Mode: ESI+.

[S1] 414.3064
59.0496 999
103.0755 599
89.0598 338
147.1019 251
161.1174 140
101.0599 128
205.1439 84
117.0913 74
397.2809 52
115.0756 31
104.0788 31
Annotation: C19H44NO8+; most likely C19H40O8 as [M+NH4]+. No structure assigned. Confidence 0.96. Eluted at 3.2 min.
Candidates for C19H40O8 [M+NH4]+, with the chance of each: CC(CO)OCC(C)OCC(C)OCC(C)OCC(C)OCCOCCO (in silico) 8%; CC(O)COC(C)COC(C)COC(C)COC(C)COCCOCCO (in silico) 3%; other 89%
Annotated peaks: 397.2809 C19H41O8+ (loss of NH3); 205.1439 C10H21O4+; 161.1174 C8H17O3+; 147.1019 C7H15O3+; 117.0913 C6H13O2+; 103.0755 C5H11O2+; 101.0599 C5H9O2+; 89.0598 C4H9O2+; 59.0496 C3H7O+

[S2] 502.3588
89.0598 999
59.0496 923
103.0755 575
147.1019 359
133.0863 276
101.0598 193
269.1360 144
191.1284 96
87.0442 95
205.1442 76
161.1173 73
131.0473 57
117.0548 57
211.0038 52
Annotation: C23H52NO10+; most likely C23H48O10 as [M+NH4]+. No structure assigned. Confidence 0.96. Eluted at 3.3 min.
Candidates for C23H48O10 [M+NH4]+, with the chance of each: CCCCOCCOCCOCCOCCOCCOCCOCCOCCOCCOC 20%; other 80%
Annotated peaks: 205.1442 C10H21O4+; 191.1284 C9H19O4+; 161.1173 C8H17O3+; 147.1019 C7H15O3+; 133.0863 C6H13O3+; 117.0548 C5H9O3+; 103.0755 C5H11O2+; 101.0598 C5H9O2+; 89.0598 C4H9O2+; 87.0442 C4H7O2+; 59.0496 C3H7O+

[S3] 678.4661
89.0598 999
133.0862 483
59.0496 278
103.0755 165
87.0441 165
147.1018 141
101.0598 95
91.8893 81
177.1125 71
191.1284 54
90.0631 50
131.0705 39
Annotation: C31H68NO14+; most likely C31H64O14 as [M+NH4]+. No structure assigned. Confidence 0.94. Eluted at 3.4 min.
Annotated peaks: 191.1284 C9H19O4+; 177.1125 C8H17O4+; 147.1018 C7H15O3+; 133.0862 C6H13O3+; 103.0755 C5H11O2+; 101.0598 C5H9O2+; 89.0598 C4H9O2+; 87.0441 C4H7O2+; 59.0496 C3H7O+

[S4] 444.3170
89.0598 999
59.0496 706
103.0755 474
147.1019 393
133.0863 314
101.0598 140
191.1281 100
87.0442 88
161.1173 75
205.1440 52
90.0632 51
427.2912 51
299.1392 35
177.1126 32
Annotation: C20H46NO9+; most likely C20H42O9 as [M+NH4]+. No structure assigned. Confidence 0.97. Eluted at 3.0 min.
Annotated peaks: 427.2912 C20H43O9+ (loss of NH3); 205.1440 C10H21O4+; 191.1281 C9H19O4+; 161.1173 C8H17O3+; 147.1019 C7H15O3+; 133.0863 C6H13O3+; 103.0755 C5H11O2+; 101.0598 C5H9O2+; 89.0598 C4H9O2+; 87.0442 C4H7O2+; 59.0496 C3H7O+

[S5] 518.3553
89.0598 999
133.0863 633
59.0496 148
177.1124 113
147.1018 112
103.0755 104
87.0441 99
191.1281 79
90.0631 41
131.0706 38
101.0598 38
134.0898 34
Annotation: C23H52NO11+; most likely C23H48O11 as [M+NH4]+. No structure assigned. Confidence 0.97. Eluted at 3.0 min.
Annotated peaks: 191.1281 C9H19O4+; 177.1124 C8H17O4+; 147.1018 C7H15O3+; 133.0863 C6H13O3+; 103.0755 C5H11O2+; 89.0598 C4H9O2+; 87.0441 C4H7O2+; 59.0496 C3H7O+

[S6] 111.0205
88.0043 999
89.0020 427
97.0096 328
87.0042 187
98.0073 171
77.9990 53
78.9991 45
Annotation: Unknown. Eluted at 2.9 min.

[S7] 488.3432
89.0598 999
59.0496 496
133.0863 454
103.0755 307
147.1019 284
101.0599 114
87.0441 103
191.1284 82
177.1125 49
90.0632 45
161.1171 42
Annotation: C22H50NO10+; most likely C22H46O10 as [M+NH4]+. No structure assigned. Confidence 0.99. Eluted at 3.1 min.
Candidates for C22H46O10 [M+NH4]+, with the chance of each: CCCOCCOCCOCCOCCOCCOCCOCCOCCOCCOC 28%; COCCOCCOCCOCCOCCOCCOCCOCCOCCOC(C)C 11%; other 61%
Annotated peaks: 191.1284 C9H19O4+; 177.1125 C8H17O4+; 161.1171 C8H17O3+; 147.1019 C7H15O3+; 133.0863 C6H13O3+; 103.0755 C5H11O2+; 101.0599 C5H9O2+; 89.0598 C4H9O2+; 87.0441 C4H7O2+; 59.0496 C3H7O+

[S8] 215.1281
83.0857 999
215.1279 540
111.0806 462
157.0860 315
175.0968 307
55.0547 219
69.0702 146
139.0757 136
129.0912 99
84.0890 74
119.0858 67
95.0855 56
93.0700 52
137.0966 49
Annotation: Ion formula C11H19O4+; adduct and structure open. Confidence 1.00. Eluted at 3.0 min.
Annotated peaks: 215.1279 C11H19O4+ (precursor); 175.0968 C8H15O4+ (loss of C3H4); 157.0860 C8H13O3+ (loss of C3H6O); 139.0757 C8H11O2+ (loss of C3H8O2); 137.0966 C9H13O+ (loss of C2H6O3); 129.0912 C7H13O2+ (loss of C4H6O2); 119.0858 C9H11+ (loss of C2H8O4); 111.0806 C7H11O+ (loss of C4H8O3); 95.0855 C7H11+ (loss of C4H8O4); 93.0700 C7H9+ (loss of C4H10O4); 83.0857 C6H11+ (loss of C5H8O4); 69.0702 C5H9+ (loss of C6H10O4); 55.0547 C4H7+ (loss of C7H12O4)

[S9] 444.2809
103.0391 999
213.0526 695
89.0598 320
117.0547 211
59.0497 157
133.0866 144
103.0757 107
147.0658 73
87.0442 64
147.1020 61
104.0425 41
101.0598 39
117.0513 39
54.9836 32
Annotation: C19H42NO10+; most likely C19H38O10 as [M+NH4]+. No structure assigned. Likely class: Carboxylic acids and derivatives. Confidence 0.95. Eluted at 3.0 min.
Candidates for C19H38O10 [M+NH4]+, with the chance of each: CCOC(=O)COCCOCCOCCOCCOCCOCCOCCOC 27%; CCOCCOCCOCCOCCOCCOCCOCCOCC(=O)OC 4%; other 69%
Annotated peaks: 147.1020 C7H15O3+; 147.0658 C6H11O4+; 133.0866 C6H13O3+; 117.0547 C5H9O3+; 103.0757 C5H11O2+; 103.0391 C4H7O3+; 89.0598 C4H9O2+; 87.0442 C4H7O2+; 59.0497 C3H7O+

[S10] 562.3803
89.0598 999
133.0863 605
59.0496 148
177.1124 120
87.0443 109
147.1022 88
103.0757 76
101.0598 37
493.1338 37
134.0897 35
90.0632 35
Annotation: C25H56NO12+; most likely C25H52O12 as [M+NH4]+. No structure assigned. Likely class: Organooxygen compounds. Confidence 0.98. Eluted at 3.1 min.
Candidates for C25H52O12 [M+NH4]+, with the chance of each: CC(C)OCCOCCOCCOCCOCCOCCOCCOCCOCCOCCOCCO 6%; CCOCCOCCOCCOCCOCCOCCOCCOCCOCCOCCOCCOC 5%; CC(COCCOCCOCCOCCOCCO)OCC(C)OCC(C)OCCOCCOCCO (in silico) 4%; other 85%
Annotated peaks: 177.1124 C8H17O4+; 147.1022 C7H15O3+; 133.0863 C6H13O3+; 103.0757 C5H11O2+; 89.0598 C4H9O2+; 87.0443 C4H7O2+; 59.0496 C3H7O+

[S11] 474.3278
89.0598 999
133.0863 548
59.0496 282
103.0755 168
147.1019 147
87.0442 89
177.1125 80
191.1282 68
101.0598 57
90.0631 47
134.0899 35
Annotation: C21H48NO10+; most likely C21H44O10 as [M+NH4]+. No structure assigned. Likely class: Organooxygen compounds. Confidence 0.99. Eluted at 2.9 min.
Candidates for C21H44O10 [M+NH4]+, with the chance of each: CCOCCOCCOCCOCCOCCOCCOCCOCCOCCOC 12%; other 88%
Annotated peaks: 191.1282 C9H19O4+; 177.1125 C8H17O4+; 147.1019 C7H15O3+; 133.0863 C6H13O3+; 103.0755 C5H11O2+; 101.0598 C5H9O2+; 89.0598 C4H9O2+; 87.0442 C4H7O2+; 59.0496 C3H7O+

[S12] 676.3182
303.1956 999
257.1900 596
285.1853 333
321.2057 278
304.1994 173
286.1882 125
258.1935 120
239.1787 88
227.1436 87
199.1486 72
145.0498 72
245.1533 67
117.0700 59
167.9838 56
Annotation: C31H50NO15+; most likely C31H46O15 as [M+NH4]+. No structure assigned. Confidence 0.98. Eluted at 3.2 min.
Annotated peaks: 321.2057 C19H29O4+; 303.1956 C19H27O3+; 285.1853 C19H25O2+; 257.1900 C18H25O+; 245.1533 C16H21O2+; 227.1436 C16H19O+; 199.1486 C15H19+; 145.0498 C6H9O4+; 117.0700 C9H9+

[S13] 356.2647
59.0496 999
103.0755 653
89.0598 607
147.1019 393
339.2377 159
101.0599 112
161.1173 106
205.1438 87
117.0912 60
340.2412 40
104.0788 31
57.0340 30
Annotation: C16H38NO7+; most likely C16H34O7 as [M+NH4]+. No structure assigned. Confidence 0.99. Eluted at 2.9 min.
Annotated peaks: 339.2377 C16H35O7+ (loss of NH3); 161.1173 C8H17O3+ (loss of C8H21NO4); 147.1019 C7H15O3+; 117.0912 C6H13O2+; 103.0755 C5H11O2+; 101.0599 C5H9O2+; 89.0598 C4H9O2+; 59.0496 C3H7O+

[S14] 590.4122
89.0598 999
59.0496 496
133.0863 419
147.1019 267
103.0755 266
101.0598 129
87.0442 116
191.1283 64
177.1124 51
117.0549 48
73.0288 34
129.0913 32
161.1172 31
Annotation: C27H60NO12+; most likely C27H56O12 as [M+NH4]+. No structure assigned. Confidence 0.97. Eluted at 3.4 min.
Annotated peaks: 191.1283 C9H19O4+; 177.1124 C8H17O4+; 147.1019 C7H15O3+; 133.0863 C6H13O3+; 117.0549 C5H9O3+; 103.0755 C5H11O2+; 101.0598 C5H9O2+; 89.0598 C4H9O2+; 87.0442 C4H7O2+; 59.0496 C3H7O+

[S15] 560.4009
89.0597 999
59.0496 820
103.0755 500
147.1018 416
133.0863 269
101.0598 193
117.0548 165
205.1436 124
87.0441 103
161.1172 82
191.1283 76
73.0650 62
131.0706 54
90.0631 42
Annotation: C26H58NO11+; most likely C26H54O11 as [M+NH4]+. No structure assigned. Confidence 0.95. Eluted at 3.5 min.
Annotated peaks: 205.1436 C10H21O4+; 191.1283 C9H19O4+; 161.1172 C8H17O3+; 147.1018 C7H15O3+; 133.0863 C6H13O3+; 131.0706 C6H11O3+; 117.0548 C5H9O3+; 103.0755 C5H11O2+; 101.0598 C5H9O2+; 89.0597 C4H9O2+; 87.0441 C4H7O2+; 73.0650 C4H9O+; 59.0496 C3H7O+

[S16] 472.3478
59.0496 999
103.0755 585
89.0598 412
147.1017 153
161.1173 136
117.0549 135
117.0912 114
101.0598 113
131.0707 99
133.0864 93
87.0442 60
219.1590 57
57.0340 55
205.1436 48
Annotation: C22H50NO9+; most likely C22H46O9 as [M+NH4]+. No structure assigned. Confidence 0.93. Eluted at 3.5 min.
Annotated peaks: 219.1590 C11H23O4+; 205.1436 C10H21O4+; 161.1173 C8H17O3+; 147.1017 C7H15O3+; 133.0864 C6H13O3+; 131.0707 C6H11O3+; 117.0912 C6H13O2+; 117.0549 C5H9O3+; 103.0755 C5H11O2+; 101.0598 C5H9O2+; 89.0598 C4H9O2+; 87.0442 C4H7O2+; 59.0496 C3H7O+; 57.0340 C3H5O+

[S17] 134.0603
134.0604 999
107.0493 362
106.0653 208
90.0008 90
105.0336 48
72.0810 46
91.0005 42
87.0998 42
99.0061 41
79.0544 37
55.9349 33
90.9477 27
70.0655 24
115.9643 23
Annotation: Ion formula C8H8NO+; adduct and structure open. Confidence 0.94. Eluted at 3.1 min.
Candidates for C8H7NO [M+H]+, with the chance of each: 2-Oxindole, O=C1Cc2ccccc2N1 16%; 3-hydroxyindole, Oc1c[nH]c2ccccc12 4%; Isoindolin-1-one, OC1=NCc2ccccc21 4%; 5-hydroxyindole, Oc1ccc2[nH]ccc2c1 3%; other 73%
Annotated peaks: 134.0604 C8H8NO+ (precursor); 107.0493 C7H7O+ (loss of HCN); 106.0653 C7H8N+ (loss of CO); 105.0336 C7H5O+ (loss of CH3N); 79.0544 C6H7+ (loss of C2HNO)

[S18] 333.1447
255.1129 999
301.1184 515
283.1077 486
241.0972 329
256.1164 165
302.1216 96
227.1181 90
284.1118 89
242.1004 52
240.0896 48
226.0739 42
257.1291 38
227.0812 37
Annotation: C17H21N2O5+; most likely C17H20N2O5 as [M+H]+. No structure assigned. Confidence 0.95. Eluted at 3.2 min.
Annotated peaks: 301.1184 C16H17N2O4+ (loss of CH4O); 283.1077 C16H15N2O3+ (loss of CH6O2); 255.1129 C15H15N2O2+ (loss of C2H6O3); 241.0972 C14H13N2O2+ (loss of C3H8O3); 227.1181 C14H15N2O+ (loss of C3H6O4)

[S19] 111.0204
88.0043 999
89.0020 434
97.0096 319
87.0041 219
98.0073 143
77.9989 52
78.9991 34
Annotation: No confident match or formula. Eluted at 3.1 min.

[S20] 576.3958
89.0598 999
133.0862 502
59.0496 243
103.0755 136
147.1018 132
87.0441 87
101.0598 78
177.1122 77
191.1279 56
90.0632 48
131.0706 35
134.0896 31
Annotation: C26H58NO12+; most likely C26H54O12 as [M+NH4]+. No structure assigned. Likely class: Organooxygen compounds. Confidence 0.98. Eluted at 3.2 min.
Candidates for C26H54O12 [M+NH4]+, with the chance of each: COCCOCCOCCOCCOCCOCCOCCOCCOCCOCCOCCOC(C)C 21%; CCCOCCOCCOCCOCCOCCOCCOCCOCCOCCOCCOCCOC 9%; CCCOCCOCCOCCOCC(COCCOCCOCCOC)OCCOCCOCCOC 4%; other 66%
Annotated peaks: 191.1279 C9H19O4+; 177.1122 C8H17O4+; 147.1018 C7H15O3+; 133.0862 C6H13O3+; 103.0755 C5H11O2+; 101.0598 C5H9O2+; 89.0598 C4H9O2+; 87.0441 C4H7O2+; 59.0496 C3H7O+

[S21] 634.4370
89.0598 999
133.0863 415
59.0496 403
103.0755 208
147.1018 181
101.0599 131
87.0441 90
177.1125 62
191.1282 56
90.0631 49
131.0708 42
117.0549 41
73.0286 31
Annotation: C29H64NO13+; most likely C29H60O13 as [M+NH4]+. No structure assigned. Confidence 0.94. Eluted at 3.4 min.
Annotated peaks: 191.1282 C9H19O4+; 177.1125 C8H17O4+; 147.1018 C7H15O3+; 133.0863 C6H13O3+; 131.0708 C6H11O3+; 117.0549 C5H9O3+; 103.0755 C5H11O2+; 101.0599 C5H9O2+; 89.0598 C4H9O2+; 87.0441 C4H7O2+; 59.0496 C3H7O+

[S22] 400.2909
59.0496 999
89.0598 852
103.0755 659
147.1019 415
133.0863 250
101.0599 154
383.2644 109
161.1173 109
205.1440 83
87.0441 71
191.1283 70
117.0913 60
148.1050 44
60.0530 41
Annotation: C18H42NO8+; most likely C18H38O8 as [M+NH4]+. No structure assigned. Confidence 0.99. Eluted at 3.0 min.
Annotated peaks: 383.2644 C18H39O8+ (loss of NH3); 205.1440 C10H21O4+ (loss of C8H21NO4); 191.1283 C9H19O4+; 161.1173 C8H17O3+; 147.1019 C7H15O3+; 133.0863 C6H13O3+; 117.0913 C6H13O2+; 103.0755 C5H11O2+; 101.0599 C5H9O2+; 89.0598 C4H9O2+; 87.0441 C4H7O2+; 59.0496 C3H7O+

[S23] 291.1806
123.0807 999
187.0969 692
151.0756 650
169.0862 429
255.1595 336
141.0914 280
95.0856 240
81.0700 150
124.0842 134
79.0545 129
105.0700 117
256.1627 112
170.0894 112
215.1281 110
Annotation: C14H27O6+; most likely C14H26O6 as [M+H]+. No structure assigned. Confidence 0.97. Eluted at 3.0 min.
Annotated peaks: 255.1595 C14H23O4+ (loss of 2 H2O); 215.1281 C11H19O4+ (loss of C3H8O2); 187.0969 C9H15O4+ (loss of C5H12O2); 151.0756 C9H11O2+ (loss of C5H16O4); 141.0914 C8H13O2+ (loss of C6H14O4); 123.0807 C8H11O+ (loss of C6H16O5); 105.0700 C8H9+ (loss of C6H18O6); 95.0856 C7H11+ (loss of C7H16O6); 81.0700 C6H9+; 79.0545 C6H7+

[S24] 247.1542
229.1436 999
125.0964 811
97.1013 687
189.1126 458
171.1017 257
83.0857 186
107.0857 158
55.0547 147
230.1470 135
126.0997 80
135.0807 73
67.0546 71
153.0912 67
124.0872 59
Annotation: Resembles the [M+H]+ spectrum of Azelaic acid (O=C(O)CCCCCCCC(=O)O, m/z 189.1121); the precursor differs by +C3H6O. 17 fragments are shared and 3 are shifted. So [M+H]+ of C12H22O5. The link is tentative. Eluted at 3.3 min.
Annotated peaks: 229.1436 C12H21O4+ (loss of H2O); 171.1017 C9H15O3+ (loss of C3H8O2); 153.0912 C9H13O2+ (loss of C3H10O3); 135.0807 C9H11O+ (loss of C3H12O4); 125.0964 C8H13O+ (loss of C4H10O4); 107.0857 C8H11+ (loss of C4H12O5); 97.1013 C7H13+ (loss of C5H10O5); 83.0857 C6H11+ (loss of C6H12O5); 67.0546 C5H7+ (loss of C7H16O5); 55.0547 C4H7+ (loss of C8H16O5)

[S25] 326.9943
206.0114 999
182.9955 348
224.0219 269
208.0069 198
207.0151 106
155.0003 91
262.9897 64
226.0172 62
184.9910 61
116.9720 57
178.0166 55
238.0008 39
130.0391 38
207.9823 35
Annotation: No confident match or formula. Eluted at 3.4 min.

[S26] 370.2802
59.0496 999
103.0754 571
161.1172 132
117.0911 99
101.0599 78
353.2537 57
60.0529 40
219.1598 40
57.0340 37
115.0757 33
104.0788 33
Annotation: C17H40NO7+; most likely C17H36O7 as [M+NH4]+. No structure assigned. Confidence 0.97. Eluted at 3.2 min.
Candidates for C17H36O7 [M+NH4]+, with the chance of each: CC(O)COC(C)COC(C)COC(C)COC(C)COCCO (in silico) 10%; CC(CO)OCC(C)OCC(C)OCC(C)OCC(C)OCCO (in silico) 3%; other 87%
Annotated peaks: 353.2537 C17H37O7+ (loss of NH3); 161.1172 C8H17O3+; 117.0911 C6H13O2+; 103.0754 C5H11O2+; 101.0599 C5H9O2+; 59.0496 C3H7O+

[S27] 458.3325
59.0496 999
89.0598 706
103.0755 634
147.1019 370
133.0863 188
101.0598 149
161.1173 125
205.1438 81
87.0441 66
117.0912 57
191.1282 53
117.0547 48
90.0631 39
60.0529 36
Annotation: C21H48NO9+; most likely C21H44O9 as [M+NH4]+. No structure assigned. Likely class: Organooxygen compounds. Confidence 0.97. Eluted at 3.2 min.
Candidates for C21H44O9 [M+NH4]+, with the chance of each: CCCCOCCOCCOCCOCCOCCOCCOCCOCCOC 17%; other 83%
Annotated peaks: 205.1438 C10H21O4+; 191.1282 C9H19O4+; 161.1173 C8H17O3+; 147.1019 C7H15O3+; 133.0863 C6H13O3+; 117.0912 C6H13O2+; 117.0547 C5H9O3+; 103.0755 C5H11O2+; 101.0598 C5H9O2+; 89.0598 C4H9O2+; 87.0441 C4H7O2+; 59.0496 C3H7O+

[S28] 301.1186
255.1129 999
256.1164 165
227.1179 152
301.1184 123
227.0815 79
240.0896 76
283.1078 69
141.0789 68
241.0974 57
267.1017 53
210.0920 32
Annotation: Ion formula C16H17N2O4+; adduct and structure open. Confidence 1.00. Eluted at 3.2 min.
Annotated peaks: 301.1184 C16H17N2O4+ (precursor); 283.1078 C16H15N2O3+ (loss of H2O); 255.1129 C15H15N2O2+ (loss of CH2O2); 241.0974 C14H13N2O2+ (loss of C2H4O2); 227.1179 C14H15N2O+ (loss of C2H2O3); 227.0815 C13H11N2O2+ (loss of C3H6O2)

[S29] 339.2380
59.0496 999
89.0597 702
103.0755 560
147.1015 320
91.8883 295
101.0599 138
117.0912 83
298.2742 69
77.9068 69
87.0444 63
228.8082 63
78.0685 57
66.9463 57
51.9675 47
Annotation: C16H35O7+; most likely C16H34O7 as [M+H]+. No structure assigned. Confidence 0.97. Eluted at 2.9 min.
Annotated peaks: 147.1015 C7H15O3+ (loss of C9H20O4); 117.0912 C6H13O2+; 103.0755 C5H11O2+; 101.0599 C5H9O2+; 89.0597 C4H9O2+; 87.0444 C4H7O2+; 59.0496 C3H7O+

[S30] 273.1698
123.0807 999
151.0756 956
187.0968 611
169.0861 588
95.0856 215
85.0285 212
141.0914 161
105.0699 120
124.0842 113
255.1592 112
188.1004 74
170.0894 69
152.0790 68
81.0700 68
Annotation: Ion formula C14H25O5+; adduct and structure open. Confidence 0.99. Eluted at 3.0 min.
Annotated peaks: 255.1592 C14H23O4+ (loss of H2O); 187.0968 C9H15O4+ (loss of C5H10O); 169.0861 C9H13O3+ (loss of C5H12O2); 141.0914 C8H13O2+ (loss of C6H12O3); 123.0807 C8H11O+ (loss of C6H14O4); 105.0699 C8H9+ (loss of C6H16O5); 95.0856 C7H11+ (loss of C7H14O5); 85.0285 C4H5O2+ (loss of C10H20O3); 81.0700 C6H9+ (loss of C8H16O5)

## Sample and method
Sample origin: Homo sapiens
Acquired on: Q Exactive
Study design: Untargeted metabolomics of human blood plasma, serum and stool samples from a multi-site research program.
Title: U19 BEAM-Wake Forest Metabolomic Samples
Keywords: Serum, Plasma, Fecal
